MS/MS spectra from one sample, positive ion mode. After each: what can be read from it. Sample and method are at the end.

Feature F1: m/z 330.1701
strong (>30%): 91.056 [C7H7+] 105.070 107.049 [C7H7O+] 121.063 133.065 [C9H9O+ (loss of C10H15NO3)] 163.075 [C10H11O2+ (loss of C9H13NO2)]
medium (5-30%): 77.040 [C6H5+] 79.055 [C6H7+] 93.071 [C7H9+] 103.057 115.055 [C9H7+] 117.070 [C9H9+] 119.088 131.047 131.083 135.082 145.064 [C10H9O+ (loss of C9H15NO3)] 147.080 [C10H11O+ (loss of C9H13NO3)] 159.080 [C11H11O+ (loss of C8H13NO3)] 171.078 177.089 189.091 [C12H13O2+ (loss of C7H11NO2)] 194.077 207.103 209.098 219.081 251.110 330.168 [precursor]
Assignment: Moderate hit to 2,2`-{Methylenebis[(4,1-phenylene)oxymethylene]}bis(oxirane), c1cc(OCC2CO2)ccc1Cc1ccc(OCC2CO2)cc1; C19H20O4 as [M+NH4]+. The formula is firmer than the structure. RT = 596 s

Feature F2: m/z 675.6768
strong (>30%): 338.343 [C22H44NO+]
medium (5-30%): 303.306 [C22H39+] 321.316 [C22H41O+] 339.345
Assignment: Composition C44H87N2O2+; not identified further. Class: Fatty Acyls. Estimated probability 0.99. RT = 588 s

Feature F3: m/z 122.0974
strong (>30%): 77.040 [C6H5+ (loss of C2H7N)] 79.056 [C6H7+ (loss of C2H5N)] 106.065 [C7H8N+ (loss of CH4)] 122.096 [precursor]
medium (5-30%): 53.041 78.036 81.070 [C6H9+ (loss of C2H3N)] 107.073 120.081
weak (<5%): 41.041 51.025 65.040 66.046 80.053 92.047 93.060 94.066 [C6H8N+ (loss of C2H4)] 103.057
Assignment: C8H12N+; most likely C8H11N as [M+H]+. No structure assigned. Class: Pyridines and derivatives. Estimated probability 0.99. RT = 595 s.
Candidates for C8H11N [M+H]+, with the chance of each: 0.28 2,4,6-Trimethylpyridine, Cc1cc(C)nc(C)c1 | 0.06 2,3,6-trimethylpyridine, Cc1ccc(C)c(C)n1 | 0.04 2,3,5-Trimethylpyridine, Cc1cnc(C)c(C)c1 | 0.62 something else

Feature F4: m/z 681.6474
strong (>30%): 381.383 [C24H49N2O+] 645.628 [C42H81N2O2+ (loss of 2 H2O)] 681.649 [precursor]
medium (5-30%): 364.357 [C24H46NO+] 663.636 [C42H83N2O3+ (loss of H2O)]
weak (<5%): 100.113 [C6H14N+]
Assignment: Composition C42H85N2O4+; not identified further. Estimated probability 0.98. RT = 598 s

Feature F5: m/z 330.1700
strong (>30%): 91.056 105.071 107.049 [C7H7O+] 121.065 [C8H9O+] 133.066 [C9H9O+ (loss of C10H15NO3)] 163.075 [C10H11O2+ (loss of C9H13NO2)]
medium (5-30%): 77.040 [C6H5+] 79.055 [C6H7+] 93.071 [C7H9+] 103.054 [C8H7+] 104.062 115.053 [C9H7+] 131.050 131.090 135.080 143.086 [C11H11+ (loss of C8H13NO4)] 144.054 145.064 [C10H9O+ (loss of C9H15NO3)] 147.080 [C10H11O+ (loss of C9H13NO3)] 149.059 159.081 [C11H11O+ (loss of C8H13NO3)] 171.082 177.092 189.091 [C12H13O2+ (loss of C7H11NO2)] 207.104 237.090 [C16H13O2+ (loss of C3H11NO2)] 265.121 330.174 [precursor]
Assignment: Tentative: 2,2`-{Methylenebis[(4,1-phenylene)oxymethylene]}bis(oxirane) (C19H20O4, [M+NH4]+), C(c1ccc(OCC2CO2)cc1)c1ccc(OCC2CO2)cc1, or a close isomer. RT = 594 s

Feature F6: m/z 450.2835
strong (>30%): 133.065 [C9H9O+] 147.080 [C10H11O+] 181.086 [C10H13O3+]
medium (5-30%): 60.081 105.070 [C8H9+] 107.050 [C7H7O+] 121.062 135.082 [C9H11O+] 163.080 165.094 199.169 [C12H23O2+] 223.135 [C13H19O3+] 349.151 349.176 391.210 [C22H31O6+ (loss of C3H9N)] 405.337 450.282 [precursor]
weak (<5%): 175.114 433.280
Assignment: C25H40NO6+; most likely C25H36O6 as [M+NH4]+. No structure assigned. Class: Benzene and substituted derivatives. Estimated probability 0.97. RT = 595 s

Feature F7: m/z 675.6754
strong (>30%): 321.316 [C22H41O+] 338.341 [C22H44NO+]
medium (5-30%): 303.305 [C22H39+] 675.679 [precursor]
weak (<5%): 83.087 97.102 [C7H13+] 135.117 [C10H15+] 149.134 [C11H17+]
Assignment: Composition C44H87N2O2+; not identified further. Estimated probability 0.98. RT = 586 s

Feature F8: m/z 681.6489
strong (>30%): 381.385 [C24H49N2O+] 645.628 [C42H81N2O2+ (loss of 2 H2O)] 681.648 [precursor]
medium (5-30%): 100.113 [C6H14N+] 364.359 [C24H46NO+] 663.640 [C42H83N2O3+ (loss of H2O)]
Assignment: Composition C42H85N2O4+; not identified further. Class: Fatty Acyls. Estimated probability 0.98. RT = 595 s

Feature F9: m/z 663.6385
strong (>30%): 381.386 [C24H49N2O+] 645.625 [C42H81N2O2+ (loss of H2O)] 663.635 [precursor]
medium (5-30%): 100.112 [C6H14N+] 355.363 364.360 [C24H46NO+] 619.595
Assignment: Tentative composition C42H83N2O3+. Class: Fatty Acyls. Estimated probability 0.76. RT = 607 s

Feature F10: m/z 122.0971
strong (>30%): 79.055 [C6H7+ (loss of C2H5N)] 122.097 [precursor]
medium (5-30%): 53.041 77.039 [C6H5+ (loss of C2H7N)] 106.065 [C7H8N+ (loss of CH4)] 107.074 120.082
weak (<5%): 41.042 51.027 65.040 66.049 67.057 78.036 80.052 81.071 [C6H9+ (loss of C2H3N)] 89.037 92.050 [C6H6N+ (loss of C2H6)] 94.065 [C6H8N+ (loss of C2H4)] 105.055
Assignment: C8H12N+; most likely C8H11N as [M+H]+. No structure assigned. Class: Pyridines and derivatives. Estimated probability 0.99. RT = 601 s.
Candidates for C8H11N [M+H]+, with the chance of each: 0.28 2,4,6-Trimethylpyridine, Cc1cc(C)nc(C)c1 | 0.06 2,3,6-trimethylpyridine, Cc1ccc(C)c(C)n1 | 0.04 2,3,5-Trimethylpyridine, Cc1cnc(C)c(C)c1 | 0.62 something else

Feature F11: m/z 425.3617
strong (>30%): 57.073 71.088 81.071 [C6H9+] 85.101 [C6H13+ (*CCCC(C)C)] 109.064 [C7H9O+] 155.071 [C8H11O3+]
medium (5-30%): 43.059 127.072 127.082 127.148 [C9H19+ (*CCCCCCC(C)C)] 281.206
Assignment: DINCH, C26H48O4, [M+H]+, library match (level 2). SMILES CC(C)CCCCCCOC(=O)C1CCCCC1C(=O)OCCCCCCC(C)C. RT = 603 s

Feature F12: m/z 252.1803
strong (>30%): 73.030 [C3H5O2+ (loss of C8H21NO3)]
medium (5-30%): 45.037 55.057 57.071 [C4H9+ (loss of C7H17NO5)] 89.063 101.098 107.070 [C4H11O3+ (loss of C7H15NO2)] 133.086 [C6H13O3+ (loss of C5H13NO2)] 151.100 207.152
weak (<5%): 145.127
Assignment: Composition C11H26NO5+; not identified further. Another ion of the same compound would help confirm this. Estimated probability 0.98. RT = 596 s

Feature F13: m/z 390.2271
strong (>30%): 105.071 [C8H9+] 107.051 [C7H7O+] 133.065 [C9H9O+] 147.081 [C10H11O+] 163.076 [C10H11O2+] 373.187
medium (5-30%): 91.057 111.045 [C6H7O2+] 119.087 [C9H11+] 121.067 135.082 [C9H11O+] 145.066 [C10H9O+] 155.071 [C8H11O3+] 159.081 [C11H11O+] 165.092 [C10H13O2+] 173.082 [C8H13O4+] 181.088 [C10H13O3+] 207.105 223.133 [C13H19O3+ (loss of C9H13NO2)]
weak (<5%): 331.158
Assignment: Composition C22H32NO5+; not identified further. Estimated probability 0.99. RT = 633 s

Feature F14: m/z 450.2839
strong (>30%): 133.065 [C9H9O+] 147.080 [C10H11O+] 181.083
medium (5-30%): 60.083 105.070 [C8H9+] 107.050 [C7H7O+] 119.085 [C9H11+] 121.063 135.080 [C9H11O+] 163.073 165.093 181.103 [C14H13+] 223.136 349.167 [C19H25O6+ (loss of C6H15N)] 391.217
weak (<5%): 75.047 111.046 145.059 149.019
Assignment: C25H40NO6+; most likely C25H36O6 as [M+NH4]+. No structure assigned. Estimated probability 0.98. RT = 600 s

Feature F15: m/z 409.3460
strong (>30%): 121.065 [C8H9O+]
medium (5-30%): 69.072 81.071 [C6H9+] 83.086 [C6H11+] 93.071 [C7H9+] 95.086 [C7H11+] 97.101 [C7H13+] 107.087 [C8H11+] 109.101 [C8H13+] 121.101 [C9H13+] 123.117 [C9H15+] 135.082 [C9H11O+] 135.118 [C10H15+] 147.081 [C10H11O+] 149.131 159.078 161.095 [C11H13O+] 163.149 [C12H19+] 173.096 [C12H13O+] 177.165 [C13H21+] 275.270 311.231 409.343 [precursor]
weak (<5%): 91.055 [C7H7+] 133.066 [C9H9O+] 137.133 [C10H17+] 175.108 269.190 [C19H25O+ (loss of C10H20)]
Assignment: C29H45O+; most likely C29H44O as [M+H]+. No structure assigned. Class: Steroids and steroid derivatives. Estimated probability 0.91. RT = 601 s.
Candidates for C29H44O [M+H]+, with the chance of each: 0.14 C=C(C)C(CC)CCC(C)C1CCC2C3CCC4=CC(=O)C=CC4(C)C3CCC12C (in silico) | 0.86 something else

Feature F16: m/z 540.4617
strong (>30%): 251.201 [C16H27O2+] 269.203 505.460
medium (5-30%): 123.114 163.113 [C11H15O+] 256.267 522.449 [C32H60NO4+ (loss of H2O)]
weak (<5%): 60.083
Assignment: Composition C32H62NO5+; not identified further. Estimated probability 0.93. RT = 584 s

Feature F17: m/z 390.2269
strong (>30%): 105.071 [C8H9+] 107.050 [C7H7O+] 133.066 [C9H9O+] 147.081 [C10H11O+] 163.075 [C10H11O2+] 373.188
medium (5-30%): 91.056 [C7H7+] 111.044 [C6H7O2+] 119.088 121.066 [C8H9O+] 135.080 [C9H11O+] 145.066 [C10H9O+] 155.071 [C8H11O3+] 165.092 [C10H13O2+] 173.080 [C8H13O4+] 181.088 207.102 [C12H15O3+ (loss of C10H17NO2)]
weak (<5%): 131.049 [C9H7O+] 249.153
Assignment: Composition C22H32NO5+; not identified further. Estimated probability 0.99. RT = 594 s

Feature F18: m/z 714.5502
strong (>30%): 276.269 [C19H34N+] 516.474 534.487 [C34H64NO3+ (loss of C6H12O6)] 696.537 [C40H74NO8+ (loss of H2O)]
medium (5-30%): 258.244 [C15H32NO2+] 259.242 [C19H31+] 262.253 [C18H32N+] 354.298 518.483 [C30H64NO5+ (loss of C10H12O4)] 696.627
weak (<5%): 386.342 [C26H44NO+] 667.622
Assignment: C40H76NO9+; most likely C40H75NO9 as [M+H]+. No structure assigned. Estimated probability 0.97. RT = 628 s

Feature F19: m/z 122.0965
strong (>30%): 77.039 [C6H5+ (loss of C2H7N)] 79.054 [C6H7+ (loss of C2H5N)] 106.065 [C7H8N+ (loss of CH4)] 122.096 [precursor]
medium (5-30%): 53.040 65.039 [C5H5+ (loss of C3H7N)] 81.070 [C6H9+ (loss of C2H3N)] 92.049 [C6H6N+ (loss of C2H6)] 107.072 120.080
weak (<5%): 41.040 51.025 66.048 78.035 [C5H4N+ (loss of C3H8)] 80.051 [C5H6N+ (loss of C3H6)] 93.060 94.066 [C6H8N+ (loss of C2H4)]
Assignment: C8H12N+; most likely C8H11N as [M+H]+. No structure assigned. Class: Pyridines and derivatives. Estimated probability 0.99. RT = 597 s.
Candidates for C8H11N [M+H]+, with the chance of each: 0.28 2,4,6-Trimethylpyridine, Cc1cc(C)nc(C)c1 | 0.06 2,3,6-trimethylpyridine, Cc1ccc(C)c(C)n1 | 0.04 2,3,5-Trimethylpyridine, Cc1cnc(C)c(C)c1 | 0.62 something else

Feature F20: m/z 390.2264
strong (>30%): 105.070 [C8H9+] 107.050 [C7H7O+] 133.065 [C9H9O+] 147.080 [C10H11O+] 163.075 [C10H11O2+]
medium (5-30%): 91.055 [C7H7+] 111.045 [C6H7O2+] 119.087 121.065 [C8H9O+] 131.049 [C9H7O+] 135.082 [C9H11O+] 145.065 [C10H9O+] 145.074 155.071 [C8H11O3+] 159.084 165.092 [C10H13O2+] 171.079 173.080 [C8H13O4+] 181.084 223.130 373.182
weak (<5%): 117.070 [C9H9+] 207.102 [C12H15O3+ (loss of C10H17NO2)] 221.124 239.109
Assignment: Composition C22H32NO5+; not identified further. Estimated probability 0.99. RT = 598 s

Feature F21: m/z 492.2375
strong (>30%): 107.049 [C7H7O+] 133.065 [C9H9O+] 163.075 [C10H11O2+] 492.237 [precursor]
medium (5-30%): 91.055 [C7H7+] 105.072 115.056 121.063 131.086 [C10H11+] 145.065 [C10H9O+] 147.080 [C10H11O+] 159.080 [C11H11O+] 171.079 177.095 189.091 [C12H13O2+] 207.094 233.096 [C17H13O+] 237.089 239.107 [C16H15O2+] 251.045 265.126 267.100 [C17H15O3+] 295.129 307.109 307.131 [C20H19O3+ (loss of C9H15NO3)] 325.146 339.163 363.166
Assignment: Composition C29H34NO6+; not identified further. Estimated probability 0.99. RT = 594 s

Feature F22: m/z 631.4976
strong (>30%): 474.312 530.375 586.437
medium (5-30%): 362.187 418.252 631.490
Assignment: Not annotated. RT = 628 s

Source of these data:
Source given for the study: unidentified soil organisms
Acquired on: TripleTOF 5600
Study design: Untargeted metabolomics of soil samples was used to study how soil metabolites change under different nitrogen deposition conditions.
Material: soil
Method: positive mode, TripleTOF 5600
Study: Nitrogen deposition soil samples
